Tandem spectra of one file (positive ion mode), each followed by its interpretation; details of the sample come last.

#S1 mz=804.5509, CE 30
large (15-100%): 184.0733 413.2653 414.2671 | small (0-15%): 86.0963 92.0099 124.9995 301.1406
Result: Fragments are those of a phosphatidylcholine. Mass fits PC 38:7, C46H78NO8P, as [M+H]+. Retention 18.2 min.
Peak formulas, by exact mass: 86.0963 C5H12N+; 184.0733 C5H15NO4P+; 301.1406 C11H26O7P+; 413.2653 C19H42O7P+

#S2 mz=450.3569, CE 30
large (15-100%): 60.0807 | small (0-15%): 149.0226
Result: Best ion formula, uncertain: C27H48NO4+. Retention 18.2 min.
Peak formulas, by exact mass: 60.0807 C3H10N+; 149.0226 C8H5O3+

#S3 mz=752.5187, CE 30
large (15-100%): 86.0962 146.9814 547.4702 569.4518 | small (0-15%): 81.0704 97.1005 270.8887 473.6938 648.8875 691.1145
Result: Composition C40H76NNaO8P+; not identified further. Likely class: Glycerophospholipids. Retention 18.2 min.
Peak formulas, by exact mass: 81.0704 C6H9+; 86.0962 C5H12N+; 97.1005 C7H13+; 146.9814 C2H5NaO4P+; 547.4702 C35H63O4+

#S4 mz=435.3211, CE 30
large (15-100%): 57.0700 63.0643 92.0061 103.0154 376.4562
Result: Unassigned. Retention 18.2 min.

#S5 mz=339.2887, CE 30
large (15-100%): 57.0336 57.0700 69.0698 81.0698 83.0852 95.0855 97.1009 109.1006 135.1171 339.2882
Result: Composition C21H39O3+; not identified further. Likely class: Glycerolipids. May be an in-source fragment. Retention 18.2 min.
Peak formulas, by exact mass: 57.0336 C3H5O+; 57.0700 C4H9+; 69.0698 C5H9+; 81.0698 C6H9+; 83.0852 C6H11+; 95.0855 C7H11+; 97.1009 C7H13+; 109.1006 C8H13+; 135.1171 C10H15+; 339.2882 C21H39O3+ (precursor)

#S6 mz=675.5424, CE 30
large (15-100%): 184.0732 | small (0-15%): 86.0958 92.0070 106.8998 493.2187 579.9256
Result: Lipid: SM 32:1;O2 (C37H75N2O6P, [M+H]+). Retention 18.2 min.
Peak formulas, by exact mass: 86.0958 C5H12N+; 184.0732 C5H15NO4P+

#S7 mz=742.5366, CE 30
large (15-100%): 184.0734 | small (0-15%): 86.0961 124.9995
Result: Composition C41H77NO8P+; not identified further. Likely class: Glycerophospholipids. Retention 18.2 min.
Peak formulas, by exact mass: 86.0961 C5H12N+; 184.0734 C5H15NO4P+

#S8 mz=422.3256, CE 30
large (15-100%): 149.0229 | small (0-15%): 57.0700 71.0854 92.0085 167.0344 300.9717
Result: Likely formula C25H40O4 ([M+NH4]+, ion C25H44NO4+). Likely class: Benzene and substituted derivatives. Retention 18.2 min.
Peak formulas, by exact mass: 57.0700 C4H9+; 71.0854 C5H11+; 149.0229 C8H5O3+; 167.0344 C8H7O4+

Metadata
Species: Mus musculus
Instrument: Thermo Q Exactive Orbitrap
Time: 96 h
Treatment: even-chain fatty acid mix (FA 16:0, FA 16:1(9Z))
Genotype: wild type
Material: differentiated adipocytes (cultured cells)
Dose: 100 uM
Strain: 3T3-L1
Study: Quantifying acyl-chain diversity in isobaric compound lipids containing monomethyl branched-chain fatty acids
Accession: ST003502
